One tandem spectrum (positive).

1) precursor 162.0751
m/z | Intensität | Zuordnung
44.996 | 19 | CHO2+
45.033 | 50 | C2H5O+
48.044 | 89 | CH6NO+
55.019 | 9 | 
56.050 | 43 | C3H6N+
59.050 | 12 | 
69.034 | 17 | C4H5O+ loss of C2H7NO3
71.013 | 9 | C3H3O2+ loss of C3H9NO2
73.028 | 52 | C3H5O2+ loss of C3H7NO2
74.024 | 68 | C2H4NO2+ loss of C4H8O2
83.013 | 16 | C4H3O2+ loss of C2H9NO2
84.044 | 100 | C4H6NO+ loss of C2H6O3
85.038 | 19 | 
88.038 | 10 | 
92.020 | 9 | 
95.012 | 10 | C5H3O2+ loss of CH9NO2
101.022 | 37 | C4H5O3+ loss of C2H7NO
102.071 | 12 | 
112.990 | 9 | 
116.032 | 12 | 
116.069 | 41 | 
129.018 | 8 | 
Assignment: Composition C6H12NO4+; not identified further. (p = 1.00). Retention time: 108 s.

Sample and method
Organism: Nepenthes x ventrata
Mass spectrometer: Bruker Daltonics maXis series
Study design: Leaf blades and pitcher tissue of the carnivorous hybrid Nepenthes x ventrata were compared by untargeted LC-MS metabolomics. Pitchers were either fed Drosophila melanogaster for 72 h or left unfed, and polar and non-polar extracts were analysed.
Extract: polar (methanol buffer)
Material: leaf blade
Method: concentrated injection, positive mode
Time: 72 h
Treatment: untreated (no prey)
Data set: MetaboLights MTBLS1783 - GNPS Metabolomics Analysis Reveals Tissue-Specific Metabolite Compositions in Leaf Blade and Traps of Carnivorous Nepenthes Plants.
